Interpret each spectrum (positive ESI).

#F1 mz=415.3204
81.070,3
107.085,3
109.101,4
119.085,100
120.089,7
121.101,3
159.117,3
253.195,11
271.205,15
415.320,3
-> Composition C27H43O3+; not identified further. Likely class: Prenol lipids. RT 356 s.
Annotated peaks: 119.085 = C9H11+ | 253.195 = C19H25+ | 271.205 = C19H27O+ | 415.320 = C27H43O3+ (precursor)

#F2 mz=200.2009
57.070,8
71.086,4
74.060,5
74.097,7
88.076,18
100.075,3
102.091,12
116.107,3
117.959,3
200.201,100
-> Ion C12H26NO+, likely [M+H]+ of C12H25NO; structure open. Likely class: Fatty Acyls. RT 360 s.
Annotated peaks: 57.070 = C4H9+ | 71.086 = C5H11+ | 74.060 = C3H8NO+ | 74.097 = C4H12N+ | 88.076 = C4H10NO+ | 100.075 = C5H10NO+ | 102.091 = C5H12NO+ | 116.107 = C6H14NO+ | 200.201 = C12H26NO+ (precursor)
Ranked candidates for C12H25NO [M+H]+: 0.38 Dodecanamide, CCCCCCCCCCCC(N)=O | 0.06 N,N-Dimethyldecanamide, CCCCCCCCCC(=O)N(C)C | 0.56 not listed

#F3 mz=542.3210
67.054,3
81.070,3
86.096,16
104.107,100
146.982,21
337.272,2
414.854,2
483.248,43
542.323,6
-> Ion C26H50NNaO7P+, likely [M+Na]+ of C26H50NO7P; structure open. Likely class: Glycerophospholipids. RT 364 s.
Annotated peaks: 86.096 = C5H12N+ | 104.107 = C5H14NO+ | 146.982 = C2H5NaO4P+ | 483.248 = C23H41NaO7P+ | 542.323 = C26H50NNaO7P+ (precursor)

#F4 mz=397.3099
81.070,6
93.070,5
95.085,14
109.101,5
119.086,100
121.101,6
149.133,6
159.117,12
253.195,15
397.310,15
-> Composition C27H41O2+; not identified further. RT 339 s.
Annotated peaks: 81.070 = C6H9+ | 93.070 = C7H9+ | 95.085 = C7H11+ | 109.101 = C8H13+ | 119.086 = C9H11+ | 121.101 = C9H13+ | 149.133 = C11H17+ | 159.117 = C12H15+ | 253.195 = C19H25+ | 397.310 = C27H41O2+ (precursor)

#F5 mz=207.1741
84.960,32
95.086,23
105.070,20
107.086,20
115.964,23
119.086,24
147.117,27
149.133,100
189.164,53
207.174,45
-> Composition C14H23O+; not identified further. RT 373 s.
Annotated peaks: 95.086 = C7H11+ | 105.070 = C8H9+ | 107.086 = C8H11+ | 119.086 = C9H11+ | 147.117 = C11H15+ | 149.133 = C11H17+ | 189.164 = C14H21+ | 207.174 = C14H23O+ (precursor)
Ranked candidates for C14H22O [M+H]+: 0.10 alpha-Irone, CC(=O)C=CC1C(C)=CCC(C)C1(C)C | 0.90 not listed

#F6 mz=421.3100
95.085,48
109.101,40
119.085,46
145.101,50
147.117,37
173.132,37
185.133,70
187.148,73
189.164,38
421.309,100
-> Composition C29H41O2+; not identified further. RT 368 s.
Annotated peaks: 95.085 = C7H11+ | 109.101 = C8H13+ | 119.085 = C9H11+ | 145.101 = C11H13+ | 147.117 = C11H15+ | 173.132 = C13H17+ | 185.133 = C14H17+ | 187.148 = C14H19+ | 189.164 = C14H21+ | 421.309 = C29H41O2+ (precursor)

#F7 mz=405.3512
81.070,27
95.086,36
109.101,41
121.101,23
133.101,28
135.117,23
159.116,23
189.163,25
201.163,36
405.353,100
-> Composition C30H45+; not identified further. RT 330 s.
Annotated peaks: 81.070 = C6H9+ | 95.086 = C7H11+ | 109.101 = C8H13+ | 121.101 = C9H13+ | 133.101 = C10H13+ | 135.117 = C10H15+ | 159.116 = C12H15+ | 189.163 = C14H21+ | 201.163 = C15H21+ | 405.353 = C30H45+ (precursor)

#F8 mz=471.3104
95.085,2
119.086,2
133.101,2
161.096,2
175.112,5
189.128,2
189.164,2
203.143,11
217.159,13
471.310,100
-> Composition C29H43O5+; not identified further. RT 355 s.
Annotated peaks: 95.085 = C7H11+ | 119.086 = C9H11+ | 133.101 = C10H13+ | 161.096 = C11H13O+ | 175.112 = C12H15O+ | 189.128 = C13H17O+ | 189.164 = C14H21+ | 203.143 = C14H19O+ | 217.159 = C15H21O+ | 471.310 = C29H43O5+ (precursor)

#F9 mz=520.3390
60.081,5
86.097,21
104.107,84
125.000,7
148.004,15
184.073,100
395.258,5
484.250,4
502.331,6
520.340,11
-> Level 3: LPC 18:2 | C26H50NO7P | [M+H]+. RT 364 s.
Annotated peaks: 60.081 = C3H10N+ | 86.097 = C5H12N+ | 104.107 = C5H14NO+ | 125.000 = C2H6O4P+ | 184.073 = C5H15NO4P+ | 502.331 = C26H49NO6P+ | 520.340 = C26H51NO7P+ (precursor)

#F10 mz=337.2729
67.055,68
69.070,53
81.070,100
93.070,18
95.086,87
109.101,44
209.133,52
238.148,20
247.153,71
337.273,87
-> Composition C21H37O3+; not identified further. RT 364 s.
Annotated peaks: 67.055 = C5H7+ | 69.070 = C5H9+ | 81.070 = C6H9+ | 93.070 = C7H9+ | 95.086 = C7H11+ | 109.101 = C8H13+ | 337.273 = C21H37O3+ (precursor)
Ranked candidates for C21H36O3 [M+H]+: 0.30 Pregnanetriol, CC(O)C1(O)CCC2C3CCC4CC(O)CCC4(C)C3CCC21C | 0.70 not listed

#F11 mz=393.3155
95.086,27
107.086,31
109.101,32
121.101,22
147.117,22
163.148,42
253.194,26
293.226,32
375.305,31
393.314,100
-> Composition C28H41O+; not identified further. RT 367 s.
Annotated peaks: 95.086 = C7H11+ | 107.086 = C8H11+ | 109.101 = C8H13+ | 121.101 = C9H13+ | 147.117 = C11H15+ | 163.148 = C12H19+ | 253.194 = C19H25+ | 293.226 = C22H29+ | 375.305 = C28H39+ | 393.314 = C28H41O+ (precursor)

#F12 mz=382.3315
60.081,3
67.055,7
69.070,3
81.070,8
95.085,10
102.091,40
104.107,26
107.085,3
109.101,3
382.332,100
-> Composition C23H44NO3+; not identified further. Likely class: Fatty Acyls. RT 333 s.
Annotated peaks: 60.081 = C3H10N+ | 67.055 = C5H7+ | 69.070 = C5H9+ | 81.070 = C6H9+ | 95.085 = C7H11+ | 102.091 = C5H12NO+ | 104.107 = C5H14NO+ | 107.085 = C8H11+ | 109.101 = C8H13+ | 382.332 = C23H44NO3+ (precursor)

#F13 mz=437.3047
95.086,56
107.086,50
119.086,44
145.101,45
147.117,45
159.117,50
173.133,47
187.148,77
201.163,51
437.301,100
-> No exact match. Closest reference: enoxolone, CC1(C(=O)O)CCC2(C)CCC3(C)C(=CC(=O)C4C5(C)CCC(O)C(C)(C)C5CCC43C)C2C1 ([M+H-H2O]+ 453.3363), shifted by -16.0313 (-CH4). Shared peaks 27, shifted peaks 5. That gives C29H41O3+. Treat the relationship as a lead only. RT 327 s.
Annotated peaks: 95.086 = C7H11+ | 107.086 = C8H11+ | 119.086 = C9H11+ | 145.101 = C11H13+ | 147.117 = C11H15+ | 159.117 = C12H15+ | 173.133 = C13H17+ | 187.148 = C14H19+ | 201.163 = C15H21+ | 437.301 = C29H41O3+ (precursor)

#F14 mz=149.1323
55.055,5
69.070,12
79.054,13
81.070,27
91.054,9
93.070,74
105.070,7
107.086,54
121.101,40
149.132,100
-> Composition C11H17+; not identified further. RT 372 s.
Annotated peaks: 55.055 = C4H7+ | 69.070 = C5H9+ | 79.054 = C6H7+ | 81.070 = C6H9+ | 91.054 = C7H7+ | 93.070 = C7H9+ | 105.070 = C8H9+ | 107.086 = C8H11+ | 121.101 = C9H13+ | 149.132 = C11H17+ (precursor)

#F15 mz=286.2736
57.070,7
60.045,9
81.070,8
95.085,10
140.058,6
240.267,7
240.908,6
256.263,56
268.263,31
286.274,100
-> Ion C17H36NO2+, likely [M+H]+ of C17H35NO2; structure open. RT 359 s.
Annotated peaks: 57.070 = C4H9+ | 60.045 = C2H6NO+ | 81.070 = C6H9+ | 95.085 = C7H11+ | 256.263 = C16H34NO+ | 268.263 = C17H34NO+ | 286.274 = C17H36NO2+ (precursor)
Ranked candidates for C17H35NO2 [M+H]+: 0.14 3-dehydro-15-methylhexadecasphinganine, CC(C)CCCCCCCCCCCC(=O)C(N)CO | 0.04 2-amino-1-hydroxyheptadecan-3-one, CCCCCCCCCCCCCCC(=O)C(N)CO | 0.82 not listed

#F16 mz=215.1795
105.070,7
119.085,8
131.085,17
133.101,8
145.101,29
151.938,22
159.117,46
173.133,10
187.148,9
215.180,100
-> Composition C16H23+; not identified further. RT 340 s.
Annotated peaks: 105.070 = C8H9+ | 119.085 = C9H11+ | 131.085 = C10H11+ | 133.101 = C10H13+ | 145.101 = C11H13+ | 159.117 = C12H15+ | 173.133 = C13H17+ | 187.148 = C14H19+ | 215.180 = C16H23+ (precursor)

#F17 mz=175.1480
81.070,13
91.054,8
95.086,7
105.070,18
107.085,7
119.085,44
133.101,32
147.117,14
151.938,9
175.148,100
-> Composition C13H19+; not identified further. RT 338 s.
Annotated peaks: 81.070 = C6H9+ | 91.054 = C7H7+ | 95.086 = C7H11+ | 105.070 = C8H9+ | 107.085 = C8H11+ | 119.085 = C9H11+ | 133.101 = C10H13+ | 147.117 = C11H15+ | 175.148 = C13H19+ (precursor)
Ranked candidates for C13H20O [M+H-H2O]+: 0.12 2,5,5-trimethyl-1,3,6,7-tetrahydronaphthalen-2-ol, CC1(O)CC=C2C(=CCCC2(C)C)C1 | 0.03 CC1=CC2=CC(O)CC(C)(C)C2CC1 (in silico) | 0.85 not listed

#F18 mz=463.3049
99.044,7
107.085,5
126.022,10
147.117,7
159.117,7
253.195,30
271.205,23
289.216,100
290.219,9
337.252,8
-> Ion C27H43O6+, likely [M+H]+ of C27H42O6; structure open. Likely class: Steroids and steroid derivatives. RT 340 s.
Annotated peaks: 99.044 = C5H7O2+ | 107.085 = C8H11+ | 147.117 = C11H15+ | 159.117 = C12H15+ | 253.195 = C19H25+ | 271.205 = C19H27O+ | 289.216 = C19H29O2+ | 337.252 = C24H33O+

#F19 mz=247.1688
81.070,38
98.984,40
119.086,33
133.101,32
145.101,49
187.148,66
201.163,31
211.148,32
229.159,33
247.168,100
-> Composition C16H23O2+; not identified further. RT 344 s.
Annotated peaks: 81.070 = C6H9+ | 119.086 = C9H11+ | 133.101 = C10H13+ | 145.101 = C11H13+ | 187.148 = C14H19+ | 201.163 = C15H21+ | 211.148 = C16H19+ | 229.159 = C16H21O+ | 247.168 = C16H23O2+ (precursor)
Ranked candidates for C16H22O2 [M+H]+: 0.07 O=C1CC2CCC3(CC3)C3CCC4(CC4)C3C2O1 | 0.03 16-methyl-1-oxacyclohexadeca-5,8,10,14-tetraen-2-one, CC1C=CCCC=CC=CCC=CCCC(=O)O1 | 0.90 not listed

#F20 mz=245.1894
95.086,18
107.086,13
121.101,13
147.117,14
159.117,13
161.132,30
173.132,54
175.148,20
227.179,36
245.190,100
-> Composition C17H25O+; not identified further. RT 372 s.
Annotated peaks: 95.086 = C7H11+ | 107.086 = C8H11+ | 121.101 = C9H13+ | 147.117 = C11H15+ | 159.117 = C12H15+ | 161.132 = C12H17+ | 173.132 = C13H17+ | 175.148 = C13H19+ | 227.179 = C17H23+ | 245.190 = C17H25O+ (precursor)

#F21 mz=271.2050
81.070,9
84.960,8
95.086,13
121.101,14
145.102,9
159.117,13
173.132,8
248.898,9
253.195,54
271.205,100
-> Composition C19H27O+; not identified further. RT 344 s.
Annotated peaks: 81.070 = C6H9+ | 95.086 = C7H11+ | 121.101 = C9H13+ | 145.102 = C11H13+ | 159.117 = C12H15+ | 173.132 = C13H17+ | 253.195 = C19H25+ | 271.205 = C19H27O+ (precursor)

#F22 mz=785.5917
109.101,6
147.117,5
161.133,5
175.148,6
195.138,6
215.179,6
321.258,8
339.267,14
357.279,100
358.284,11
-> Composition C48H81O8+; not identified further. Likely class: Steroids and steroid derivatives. RT 347 s.
Annotated peaks: 109.101 = C8H13+ | 147.117 = C11H15+ | 161.133 = C12H17+ | 175.148 = C13H19+ | 195.138 = C12H19O2+ | 215.179 = C16H23+ | 321.258 = C24H33+ | 339.267 = C24H35O+ | 357.279 = C24H37O2+
Ranked candidates for C24H40O4 [2M+H]+: 0.30 Deoxycholic acid, CC(CCC(=O)O)C1CCC2C3CCC4CC(O)CCC4(C)C3CC(O)C12C | 0.14 ChenoDeoxyCholic acid, CC(CCC(=O)O)C1CCC2C3C(O)CC4CC(O)CCC4(C)C3CCC12C | 0.07 Hyodeoxycholic acid, CC(CCC(=O)O)C1CCC2C3CC(O)C4CC(O)CCC4(C)C3CCC12C | 0.04 1beta,3alpha-Dihydroxy-5beta-cholan-24-oic Acid, CC(CCC(=O)O)C1CCC2C3CCC4CC(O)CC(O)C4(C)C3CCC12C | 0.04 CC(CCC(=O)O)C1CCC2C3CCC4CC(O)CCC4(C)C3C(O)CC12C | 0.41 not listed

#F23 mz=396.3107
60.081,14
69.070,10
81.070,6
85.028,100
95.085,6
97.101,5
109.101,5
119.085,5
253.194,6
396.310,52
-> Composition C23H42NO4+; not identified further. Likely class: Fatty Acyls. RT 355 s.
Annotated peaks: 60.081 = C3H10N+ | 69.070 = C5H9+ | 81.070 = C6H9+ | 85.028 = C4H5O2+ | 95.085 = C7H11+ | 97.101 = C7H13+ | 109.101 = C8H13+ | 119.085 = C9H11+ | 396.310 = C23H42NO4+ (precursor)

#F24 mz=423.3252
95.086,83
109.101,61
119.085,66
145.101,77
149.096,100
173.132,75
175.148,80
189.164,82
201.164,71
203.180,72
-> Composition C29H43O2+; not identified further. RT 335 s.
Annotated peaks: 95.086 = C7H11+ | 109.101 = C8H13+ | 119.085 = C9H11+ | 145.101 = C11H13+ | 149.096 = C10H13O+ | 173.132 = C13H17+ | 175.148 = C13H19+ | 189.164 = C14H21+ | 201.164 = C15H21+ | 203.180 = C15H23+

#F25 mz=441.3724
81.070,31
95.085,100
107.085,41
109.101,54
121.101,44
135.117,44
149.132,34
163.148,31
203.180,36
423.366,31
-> Composition C30H49O2+; not identified further. Likely class: Prenol lipids. RT 330 s.
Annotated peaks: 81.070 = C6H9+ | 95.085 = C7H11+ | 107.085 = C8H11+ | 109.101 = C8H13+ | 121.101 = C9H13+ | 135.117 = C10H15+ | 149.132 = C11H17+ | 163.148 = C12H19+ | 203.180 = C15H23+

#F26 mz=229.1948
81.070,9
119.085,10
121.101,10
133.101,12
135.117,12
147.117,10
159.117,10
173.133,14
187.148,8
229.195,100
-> Composition C17H25+; not identified further. RT 345 s.
Annotated peaks: 81.070 = C6H9+ | 119.085 = C9H11+ | 121.101 = C9H13+ | 133.101 = C10H13+ | 135.117 = C10H15+ | 147.117 = C11H15+ | 159.117 = C12H15+ | 173.133 = C13H17+ | 187.148 = C14H19+ | 229.195 = C17H25+ (precursor)

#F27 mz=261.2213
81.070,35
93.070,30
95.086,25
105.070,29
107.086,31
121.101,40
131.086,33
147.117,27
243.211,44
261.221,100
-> Composition C18H29O+; not identified further. RT 328 s.
Annotated peaks: 81.070 = C6H9+ | 93.070 = C7H9+ | 95.086 = C7H11+ | 105.070 = C8H9+ | 107.086 = C8H11+ | 121.101 = C9H13+ | 131.086 = C10H11+ | 147.117 = C11H15+ | 243.211 = C18H27+ | 261.221 = C18H29O+ (precursor)

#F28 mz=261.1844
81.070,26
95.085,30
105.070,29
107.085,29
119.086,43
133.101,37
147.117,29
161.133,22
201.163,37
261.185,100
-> Composition C17H25O2+; not identified further. May be an in-source fragment. RT 345 s.
Annotated peaks: 81.070 = C6H9+ | 95.085 = C7H11+ | 105.070 = C8H9+ | 107.085 = C8H11+ | 119.086 = C9H11+ | 133.101 = C10H13+ | 147.117 = C11H15+ | 161.133 = C12H17+ | 201.163 = C15H21+ | 261.185 = C17H25O2+ (precursor)

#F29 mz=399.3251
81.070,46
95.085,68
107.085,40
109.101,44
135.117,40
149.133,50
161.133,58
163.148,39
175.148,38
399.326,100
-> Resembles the [M+H-H2O]+ spectrum of 24(S)-hydroxycholesterol (CC(C)C(O)CCC(C)C1CCC2C3CC=C4CC(O)CCC4(C)C3CCC12C, m/z 385.3465); the precursor differs by +O -H2. (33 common, 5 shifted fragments) That gives C27H43O2+. Reads as CH2 oxidized to a carbonyl. RT 372 s.
Annotated peaks: 81.070 = C6H9+ | 95.085 = C7H11+ | 107.085 = C8H11+ | 109.101 = C8H13+ | 135.117 = C10H15+ | 149.133 = C11H17+ | 161.133 = C12H17+ | 163.148 = C12H19+ | 175.148 = C13H19+ | 399.326 = C27H43O2+ (precursor)

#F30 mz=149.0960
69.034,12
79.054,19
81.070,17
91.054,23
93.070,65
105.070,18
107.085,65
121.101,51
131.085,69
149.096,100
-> Composition C10H13O+; not identified further. RT 368 s.
Annotated peaks: 69.034 = C4H5O+ | 79.054 = C6H7+ | 81.070 = C6H9+ | 91.054 = C7H7+ | 93.070 = C7H9+ | 105.070 = C8H9+ | 107.085 = C8H11+ | 121.101 = C9H13+ | 131.085 = C10H11+ | 149.096 = C10H13O+ (precursor)

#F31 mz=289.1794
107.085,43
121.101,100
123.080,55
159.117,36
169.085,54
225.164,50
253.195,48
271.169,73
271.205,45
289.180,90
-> Composition C18H25O3+; not identified further. RT 349 s.
Annotated peaks: 107.085 = C8H11+ | 121.101 = C9H13+ | 123.080 = C8H11O+ | 159.117 = C12H15+ | 169.085 = C9H13O3+ | 225.164 = C17H21+ | 271.169 = C18H23O2+ | 289.180 = C18H25O3+ (precursor)

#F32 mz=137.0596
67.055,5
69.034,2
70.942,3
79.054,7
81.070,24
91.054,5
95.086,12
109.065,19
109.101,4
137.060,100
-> Composition C8H9O2+; not identified further. RT 358 s.
Annotated peaks: 67.055 = C5H7+ | 69.034 = C4H5O+ | 79.054 = C6H7+ | 81.070 = C6H9+ | 91.054 = C7H7+ | 109.065 = C7H9O+ | 137.060 = C8H9O2+ (precursor)

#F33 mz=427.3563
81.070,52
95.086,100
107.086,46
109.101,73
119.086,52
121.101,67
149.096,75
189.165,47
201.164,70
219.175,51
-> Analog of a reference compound (CC(=CCCC(C)C1CCC2(C)C3=CCC4C(C)(C)C(=O)CCC4(C)C3CCC12C)C(=O)O); mass difference -27.9949, -CO. (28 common, 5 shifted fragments) So [M+H]+ of C29H46O2. The scaffold is a hypothesis. RT 363 s.
Annotated peaks: 81.070 = C6H9+ | 95.086 = C7H11+ | 107.086 = C8H11+ | 109.101 = C8H13+ | 119.086 = C9H11+ | 121.101 = C9H13+ | 149.096 = C10H13O+ | 189.165 = C14H21+ | 201.164 = C15H21+ | 219.175 = C15H23O+

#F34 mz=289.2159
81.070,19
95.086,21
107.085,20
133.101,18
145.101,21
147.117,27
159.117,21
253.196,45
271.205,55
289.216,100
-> Composition C19H29O2+; not identified further. Likely class: Steroids and steroid derivatives. RT 346 s.
Annotated peaks: 81.070 = C6H9+ | 95.086 = C7H11+ | 107.085 = C8H11+ | 133.101 = C10H13+ | 145.101 = C11H13+ | 147.117 = C11H15+ | 159.117 = C12H15+ | 253.196 = C19H25+ | 271.205 = C19H27O+ | 289.216 = C19H29O2+ (precursor)

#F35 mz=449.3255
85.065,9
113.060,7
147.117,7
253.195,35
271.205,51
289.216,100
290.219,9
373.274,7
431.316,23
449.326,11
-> Composition C27H45O5+; not identified further. Likely class: Steroids and steroid derivatives. RT 345 s.
Annotated peaks: 85.065 = C5H9O+ | 113.060 = C6H9O2+ | 147.117 = C11H15+ | 271.205 = C19H27O+ | 289.216 = C19H29O2+ | 373.274 = C24H37O3+ | 431.316 = C27H43O4+ | 449.326 = C27H45O5+ (precursor)

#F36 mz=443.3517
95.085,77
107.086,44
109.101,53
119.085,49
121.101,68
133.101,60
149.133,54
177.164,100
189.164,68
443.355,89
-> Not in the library, but it fragments like 22-Hydoxy-2-hopen-1-one (CC(C)(O)C1CCC2(C)C1CCC1(C)C2CCC2C3(C)C(=O)C=CC(C)(C)C3CCC21C) offset by +1.9793 = +O -CH2. (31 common, 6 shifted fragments) So [M+H]+ of C29H46O3. The scaffold is a hypothesis. RT 367 s.
Annotated peaks: 95.085 = C7H11+ | 107.086 = C8H11+ | 109.101 = C8H13+ | 119.085 = C9H11+ | 121.101 = C9H13+ | 133.101 = C10H13+ | 149.133 = C11H17+ | 177.164 = C13H21+ | 189.164 = C14H21+ | 443.355 = C29H47O3+ (precursor)

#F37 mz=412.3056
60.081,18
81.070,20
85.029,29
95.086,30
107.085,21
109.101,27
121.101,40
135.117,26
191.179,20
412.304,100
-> Lipid: CAR 16:2;O (C23H41NO5, [M+H]+). RT 338 s.
Annotated peaks: 60.081 = C3H10N+ | 81.070 = C6H9+ | 85.029 = C4H5O2+ | 95.086 = C7H11+ | 107.085 = C8H11+ | 109.101 = C8H13+ | 121.101 = C9H13+ | 135.117 = C10H15+ | 191.179 = C14H23+ | 412.304 = C23H42NO5+ (precursor)

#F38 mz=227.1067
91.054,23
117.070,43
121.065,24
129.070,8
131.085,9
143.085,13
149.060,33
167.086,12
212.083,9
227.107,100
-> Composition C15H15O2+; not identified further. Likely class: Stilbenes. RT 332 s.
Annotated peaks: 91.054 = C7H7+ | 117.070 = C9H9+ | 121.065 = C8H9O+ | 129.070 = C10H9+ | 131.085 = C10H11+ | 143.085 = C11H11+ | 149.060 = C9H9O2+ | 167.086 = C13H11+ | 212.083 = C14H12O2+• | 227.107 = C15H15O2+ (precursor)

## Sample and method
Source: Mus musculus
Acquired on: Q Exactive
Study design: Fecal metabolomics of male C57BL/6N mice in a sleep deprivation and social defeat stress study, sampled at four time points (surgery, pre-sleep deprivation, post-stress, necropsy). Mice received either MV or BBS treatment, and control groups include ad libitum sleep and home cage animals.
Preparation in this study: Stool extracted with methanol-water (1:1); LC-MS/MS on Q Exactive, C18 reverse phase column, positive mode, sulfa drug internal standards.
Sample: method: C18 reverse phase, positive mode, Q Exactive; material: stool; strain: C57BL/6N; treatment: BBS (control); extract: methanol-water (1:1); time: post stress; latitude and longitude as deposited: 42.06 N, 87.67 W; sleep: ad libitum
Project: ONR Primary - Stool
